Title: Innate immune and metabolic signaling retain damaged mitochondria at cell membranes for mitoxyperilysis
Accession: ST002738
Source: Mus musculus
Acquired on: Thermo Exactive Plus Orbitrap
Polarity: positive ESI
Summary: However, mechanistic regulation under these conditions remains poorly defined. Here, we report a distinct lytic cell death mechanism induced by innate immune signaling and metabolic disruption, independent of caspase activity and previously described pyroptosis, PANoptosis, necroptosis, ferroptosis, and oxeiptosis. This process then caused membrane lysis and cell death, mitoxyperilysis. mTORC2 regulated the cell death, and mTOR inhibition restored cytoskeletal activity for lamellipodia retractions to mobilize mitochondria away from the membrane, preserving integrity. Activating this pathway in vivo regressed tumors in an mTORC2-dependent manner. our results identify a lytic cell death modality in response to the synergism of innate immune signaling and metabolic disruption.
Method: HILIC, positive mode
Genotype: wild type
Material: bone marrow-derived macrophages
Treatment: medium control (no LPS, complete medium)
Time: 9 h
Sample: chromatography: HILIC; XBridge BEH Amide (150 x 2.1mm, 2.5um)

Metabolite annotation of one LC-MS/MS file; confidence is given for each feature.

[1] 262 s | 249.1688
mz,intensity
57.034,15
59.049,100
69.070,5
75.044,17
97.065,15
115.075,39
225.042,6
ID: Likely formula C12H24O5 ([M+H]+, ion C12H25O5+). Estimated probability 0.98.
Fragment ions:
  115.075 C6H11O2+
  97.065 C6H9O+
  75.044 C3H7O2+
  69.070 C5H9+
  59.049 C3H7O+
  57.034 C3H5O+

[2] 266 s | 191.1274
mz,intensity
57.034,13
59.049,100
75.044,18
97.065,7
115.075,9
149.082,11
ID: Likely formula C9H18O4 ([M+H]+, ion C9H19O4+). Estimated probability 0.82.
Fragment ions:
  115.075 C6H11O2+ loss of C3H8O2
  97.065 C6H9O+ loss of C3H10O3
  75.044 C3H7O2+
  59.049 C3H7O+
  57.034 C3H5O+

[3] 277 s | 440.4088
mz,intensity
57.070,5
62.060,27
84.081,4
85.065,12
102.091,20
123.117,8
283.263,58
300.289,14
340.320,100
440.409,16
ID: Likely formula C27H53NO3 ([M+H]+, ion C27H54NO3+). Estimated probability 0.98.
Fragment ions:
  440.409 C27H54NO3+ (precursor)
  340.320 C21H42NO2+
  300.289 C18H38NO2+
  283.263 C18H35O2+
  123.117 C9H15+
  102.091 C5H12NO+
  85.065 C5H9O+
  84.081 C5H10N+
  62.060 C2H8NO+
  57.070 C4H9+
Possible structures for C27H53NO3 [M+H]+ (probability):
  CCCCCCCCCCCCCCCC(=O)OCCN1C(C)(C)CC(O)CC1(C)C (in silico), p=20%
  something else, p=80%

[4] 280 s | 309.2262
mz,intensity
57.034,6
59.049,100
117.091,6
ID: Likely formula C15H32O6 ([M+H]+, ion C15H33O6+). Estimated probability 1.00.
Fragment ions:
  117.091 C6H13O2+
  59.049 C3H7O+
  57.034 C3H5O+
Possible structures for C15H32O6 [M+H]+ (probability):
  PPG (5), CC(O)COC(C)COC(C)COC(C)COC(C)CO, p=28%
  CC(O)COCC(C)OC(C)COCC(C)OC(C)CO, p=8%
  CC(O)COC(C)COCC(C)OCC(C)OCC(C)O, p=4%
  OCCCOCCCOCCCOCCCOCCCO, p=3%
  something else, p=57%

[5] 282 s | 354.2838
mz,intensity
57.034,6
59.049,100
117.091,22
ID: Likely formula C17H36O6 ([M+NH4]+, ion C17H40NO6+). Estimated probability 0.96.
Fragment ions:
  117.091 C6H13O2+
  59.049 C3H7O+
  57.034 C3H5O+
Possible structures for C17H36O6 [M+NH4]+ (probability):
  CCOCC(C)OCC(C)OCC(C)OCC(C)OCC(C)O, p=46%
  CCOC(C)COC(C)COC(C)COC(C)COC(C)CO, p=29%
  something else, p=25%

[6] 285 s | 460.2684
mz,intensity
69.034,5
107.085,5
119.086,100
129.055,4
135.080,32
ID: The ion is best explained as C26H38NO6+.
Fragment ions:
  135.080 C9H11O+
  129.055 C6H9O3+
  119.086 C9H11+
  107.085 C8H11+
  69.034 C4H5O+

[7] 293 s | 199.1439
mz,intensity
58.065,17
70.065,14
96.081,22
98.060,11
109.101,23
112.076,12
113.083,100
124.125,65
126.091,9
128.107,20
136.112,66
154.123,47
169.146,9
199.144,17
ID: The ion is C10H19N2O2+. Estimated probability 0.93.
Fragment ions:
  199.144 C10H19N2O2+ (precursor)
  154.123 C9H16NO+ loss of CH3NO
  136.112 C9H14N+ loss of CH5NO2
  128.107 C7H14NO+ loss of C3H5NO
  126.091 C7H12NO+ loss of C3H7NO
  112.076 C6H10NO+ loss of C4H9NO
  109.101 C8H13+ loss of C2H6N2O2
  98.060 C5H8NO+
  96.081 C6H10N+
  70.065 C4H8N+
  58.065 C3H8N+

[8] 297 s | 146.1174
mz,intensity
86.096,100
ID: The ion is C7H16NO2+. Likely class: Carboxylic acids and derivatives. Estimated probability 0.95.
Fragment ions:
  86.096 C5H12N+ loss of C2H4O2

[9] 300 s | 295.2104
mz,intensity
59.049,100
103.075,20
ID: Likely formula C14H30O6 ([M+H]+, ion C14H31O6+). Estimated probability 0.99.
Fragment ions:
  103.075 C5H11O2+
  59.049 C3H7O+
Possible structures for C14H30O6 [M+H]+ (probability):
  COCCOCCCOCCCOCCOCCOC (in silico), p=8%
  CC(O)COCC(C)OCCOC(C)COCC(C)O, p=6%
  CC(O)COC(C)COCCOCC(C)OCC(C)O, p=5%
  OCCCOCCCOCCCOCCOCCCO (in silico), p=3%
  something else, p=78%

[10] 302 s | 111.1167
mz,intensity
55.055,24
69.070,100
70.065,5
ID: The ion is C8H15+. May be an in-source fragment. Estimated probability 1.00.
Fragment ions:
  69.070 C5H9+ loss of C3H6
  55.055 C4H7+ loss of C4H8

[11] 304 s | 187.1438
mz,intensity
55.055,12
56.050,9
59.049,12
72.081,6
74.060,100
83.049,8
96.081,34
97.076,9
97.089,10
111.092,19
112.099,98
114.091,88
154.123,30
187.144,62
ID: Likely formula C9H18N2O2 ([M+H]+, ion C9H19N2O2+). Estimated probability 0.90.
Fragment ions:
  187.144 C9H19N2O2+ (precursor)
  114.091 C6H12NO+ loss of C3H7NO
  111.092 C6H11N2+ loss of C3H8O2
  97.076 C5H9N2+ loss of C4H10O2
  96.081 C6H10N+ loss of C3H9NO2
  83.049 C5H7O+
  74.060 C3H8NO+
  72.081 C4H10N+
  59.049 C3H7O+
  56.050 C3H6N+
  55.055 C4H7+
Possible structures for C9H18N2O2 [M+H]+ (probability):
  CC1(C)CC(=NO)CC(C)(C)N1O, p=25%
  5-ethyl-3-hydroxy-2,2,4,4-tetramethyl-1-oxidoimidazol-1-ium, CCC1=[N+]([O-])C(C)(C)N(O)C1(C)C, p=11%
  3-hydroxy-2,2,4,4,6-pentamethyl-1-oxido-5H-pyrimidin-1-ium, CC1=[N+]([O-])C(C)(C)N(O)C(C)(C)C1, p=7%
  CC1=[N+]([O-])C(C)C(C)N(O)C1(C)C, p=5%
  something else, p=52%

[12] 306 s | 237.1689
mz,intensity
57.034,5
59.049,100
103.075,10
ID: Likely formula C11H24O5 ([M+H]+, ion C11H25O5+). Estimated probability 0.99.
Fragment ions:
  103.075 C5H11O2+
  59.049 C3H7O+
  57.034 C3H5O+

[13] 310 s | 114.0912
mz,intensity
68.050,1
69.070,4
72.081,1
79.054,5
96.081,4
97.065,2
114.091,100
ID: The ion is C6H12NO+. Estimated probability 1.00.
Fragment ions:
  114.091 C6H12NO+ (precursor)
  97.065 C6H9O+ loss of NH3
  96.081 C6H10N+ loss of H2O
  79.054 C6H7+ loss of H2O + NH3
  72.081 C4H10N+ loss of C2H2O
  69.070 C5H9+ loss of CH3NO
  68.050 C4H6N+ loss of C2H6O

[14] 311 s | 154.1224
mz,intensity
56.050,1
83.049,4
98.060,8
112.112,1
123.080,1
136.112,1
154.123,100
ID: The ion is C9H16NO+. Estimated probability 1.00.
Fragment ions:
  154.123 C9H16NO+ (precursor)
  136.112 C9H14N+ loss of H2O
  123.080 C8H11O+ loss of CH5N
  112.112 C7H14N+ loss of C2H2O
  98.060 C5H8NO+ loss of C4H8
  83.049 C5H7O+ loss of C4H9N
  56.050 C3H6N+ loss of C6H10O

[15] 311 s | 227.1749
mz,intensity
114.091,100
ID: The ion is C12H23N2O2+. Estimated probability 0.99.
Fragment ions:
  114.091 C6H12NO+

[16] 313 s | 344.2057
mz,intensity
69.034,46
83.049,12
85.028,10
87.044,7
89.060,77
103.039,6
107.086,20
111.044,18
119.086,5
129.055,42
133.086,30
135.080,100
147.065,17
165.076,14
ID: Ion formula probably C17H30NO6+. Estimated probability 0.64.
Fragment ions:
  165.076 C6H13O5+
  147.065 C6H11O4+
  135.080 C9H11O+
  133.086 C6H13O3+
  129.055 C6H9O3+
  119.086 C9H11+
  111.044 C6H7O2+
  107.086 C8H11+
  103.039 C4H7O3+
  89.060 C4H9O2+
  87.044 C4H7O2+
  85.028 C4H5O2+
  83.049 C5H7O+
  69.034 C4H5O+

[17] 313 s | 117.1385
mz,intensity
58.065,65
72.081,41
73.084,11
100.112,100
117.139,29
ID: Likely formula C6H16N2 ([M+H]+, ion C6H17N2+). Estimated probability 0.98.
Fragment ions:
  117.139 C6H17N2+ (precursor)
  100.112 C6H14N+ loss of NH3
  72.081 C4H10N+ loss of C2H7N
  58.065 C3H8N+ loss of C3H9N

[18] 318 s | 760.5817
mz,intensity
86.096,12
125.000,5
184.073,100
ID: Fragments are those of a phosphatidylcholine. Mass fits PC 34:1, C42H82NO8P, as [M+H]+. Sum composition; the individual chains are not resolved.
Fragment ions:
  184.073 C5H15NO4P+
  125.000 C2H6O4P+
  86.096 C5H12N+

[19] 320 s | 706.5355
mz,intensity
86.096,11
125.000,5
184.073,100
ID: [M+H]+ of PC 30:0, C38H76NO8P (rule-based lipid annotation). Sum composition; the individual chains are not resolved.
Fragment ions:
  184.073 C5H15NO4P+
  125.000 C2H6O4P+
  86.096 C5H12N+

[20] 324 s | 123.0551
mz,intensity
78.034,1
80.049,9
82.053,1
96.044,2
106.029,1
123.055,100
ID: The ion is C6H7N2O+. Likely class: Pyridines and derivatives. Estimated probability 1.00.
Fragment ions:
  123.055 C6H7N2O+ (precursor)
  106.029 C6H4NO+ loss of NH3
  96.044 C5H6NO+ loss of HCN
  80.049 C5H6N+ loss of HNCO
  78.034 C5H4N+ loss of CH3NO

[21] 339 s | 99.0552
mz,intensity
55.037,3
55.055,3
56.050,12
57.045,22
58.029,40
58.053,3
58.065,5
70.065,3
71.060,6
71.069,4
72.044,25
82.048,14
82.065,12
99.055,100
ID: The ion is C4H7N2O+. Estimated probability 1.00.
Fragment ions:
  99.055 C4H7N2O+ (precursor)
  72.044 C3H6NO+ loss of HCN
  71.060 C3H7N2+ loss of CO
  58.029 C2H4NO+ loss of C2H3N
  57.045 C2H5N2+ loss of C2H2O
  56.050 C3H6N+ loss of HNCO

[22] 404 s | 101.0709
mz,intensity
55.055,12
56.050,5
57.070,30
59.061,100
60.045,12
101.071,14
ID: Likely formula C4H8N2O ([M+H]+, ion C4H9N2O+). Estimated probability 0.80.
Fragment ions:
  101.071 C4H9N2O+ (precursor)
  60.045 C2H6NO+ loss of C2H3N
  59.061 C2H7N2+ loss of C2H2O
  56.050 C3H6N+ loss of CH3NO

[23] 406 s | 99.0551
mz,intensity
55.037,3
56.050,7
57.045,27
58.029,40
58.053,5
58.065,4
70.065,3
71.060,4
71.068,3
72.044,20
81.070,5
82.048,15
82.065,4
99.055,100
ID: The ion is C4H7N2O+. Estimated probability 1.00.
Fragment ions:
  99.055 C4H7N2O+ (precursor)
  72.044 C3H6NO+ loss of HCN
  71.060 C3H7N2+ loss of CO
  58.029 C2H4NO+ loss of C2H3N
  57.045 C2H5N2+ loss of C2H2O
  56.050 C3H6N+ loss of HNCO

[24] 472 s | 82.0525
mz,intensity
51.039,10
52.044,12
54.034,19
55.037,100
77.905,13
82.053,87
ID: No annotation.

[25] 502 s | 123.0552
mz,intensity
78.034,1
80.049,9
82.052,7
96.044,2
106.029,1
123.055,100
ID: The ion is C6H7N2O+. Likely class: Pyridines and derivatives. Estimated probability 1.00.
Fragment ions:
  123.055 C6H7N2O+ (precursor)
  106.029 C6H4NO+ loss of NH3
  96.044 C5H6NO+ loss of HCN
  80.049 C5H6N+ loss of HNCO
  78.034 C5H4N+ loss of CH3NO

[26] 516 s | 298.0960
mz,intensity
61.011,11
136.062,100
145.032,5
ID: Putatively 5'-methylthioadenosine (C11H15N5O3S, [M+H]+): C1(O)C(O)C(CSC)OC1n1cnc2c(N)ncnc21.
Fragment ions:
  145.032 C6H9O2S+
  136.062 C5H6N5+ protonated adenine
  61.011 C2H5S+

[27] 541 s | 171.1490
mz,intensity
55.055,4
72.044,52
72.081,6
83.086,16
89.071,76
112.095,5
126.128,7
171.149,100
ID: Likely formula C9H18N2O ([M+H]+, ion C9H19N2O+). Estimated probability 0.89.
Fragment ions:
  171.149 C9H19N2O+ (precursor)
  126.128 C8H16N+ loss of CH3NO
  89.071 C3H9N2O+ loss of C6H10
  83.086 C6H11+ loss of C3H8N2O
  72.081 C4H10N+ loss of C5H9NO
  72.044 C3H6NO+ loss of C6H13N
  55.055 C4H7+
Possible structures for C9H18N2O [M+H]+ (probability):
  3-Cyclohexyl-1,1-dimethylurea, CN(C)C(=O)NC1CCCCC1, p=28%
  something else, p=72%

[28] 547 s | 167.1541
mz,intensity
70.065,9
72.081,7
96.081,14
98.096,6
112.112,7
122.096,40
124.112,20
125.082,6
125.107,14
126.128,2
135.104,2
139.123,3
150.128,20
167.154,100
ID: The ion is C10H19N2+. Estimated probability 0.99.
Fragment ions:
  167.154 C10H19N2+ (precursor)
  150.128 C10H16N+ loss of NH3
  139.123 C8H15N2+ loss of C2H4
  126.128 C8H16N+ loss of C2H3N
  125.107 C7H13N2+ loss of C3H6
  124.112 C8H14N+ loss of C2H5N
  122.096 C8H12N+ loss of C2H7N
  112.112 C7H14N+ loss of C3H5N
  98.096 C6H12N+ loss of C4H7N
  96.081 C6H10N+ loss of C4H9N
  72.081 C4H10N+ loss of C6H9N
  70.065 C4H8N+ loss of C6H11N

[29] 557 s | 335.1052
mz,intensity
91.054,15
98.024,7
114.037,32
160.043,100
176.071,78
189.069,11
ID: [M+H]+ of Penicillin G (C16H18N2O4S); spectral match. N12C(=O)C(NC(=O)Cc3ccccc3)C1SC(C)(C)C2C(=O)O No standard was run, so an isomer is possible.
Fragment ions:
  176.071 C10H10NO2+
  160.043 C6H10NO2S+
  114.037 C5H8NS+
  98.024 C4H4NO2+
  91.054 C7H7+ benzyl/tropylium

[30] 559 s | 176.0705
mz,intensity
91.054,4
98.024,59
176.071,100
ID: The ion is C10H10NO2+. May be an in-source fragment. Estimated probability 0.99.
Fragment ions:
  176.071 C10H10NO2+ (precursor)
  98.024 C4H4NO2+ loss of C6H6
  91.054 C7H7+ loss of C3H3NO2

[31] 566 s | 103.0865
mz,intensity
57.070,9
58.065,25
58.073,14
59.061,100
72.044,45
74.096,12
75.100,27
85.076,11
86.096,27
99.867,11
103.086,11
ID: The ion is C4H11N2O+. Estimated probability 0.90.
Fragment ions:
  103.086 C4H11N2O+ (precursor)
  85.076 C4H9N2+ loss of H2O
  72.044 C3H6NO+ loss of CH5N
  59.061 C2H7N2+ loss of C2H4O
  58.065 C3H8N+ loss of CH3NO

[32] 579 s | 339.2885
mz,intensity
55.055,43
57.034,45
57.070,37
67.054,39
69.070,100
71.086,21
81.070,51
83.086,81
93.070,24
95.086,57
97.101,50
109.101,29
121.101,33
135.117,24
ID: The ion is C21H39O3+. Likely class: Glycerolipids. Estimated probability 1.00.
Fragment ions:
  135.117 C10H15+
  121.101 C9H13+
  109.101 C8H13+
  97.101 C7H13+
  95.086 C7H11+
  93.070 C7H9+
  83.086 C6H11+
  81.070 C6H9+
  71.086 C5H11+
  69.070 C5H9+
  67.054 C5H7+
  57.070 C4H9+
  57.034 C3H5O+
  55.055 C4H7+

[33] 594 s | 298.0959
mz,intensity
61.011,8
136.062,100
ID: [M+H]+, C11H15N5O3S, CSCC1OC(n2cnc3c(N)ncnc32)C(O)C1O, 5'-methylthioadenosine [level 2].
Fragment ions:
  136.062 C5H6N5+ protonated adenine
  61.011 C2H5S+
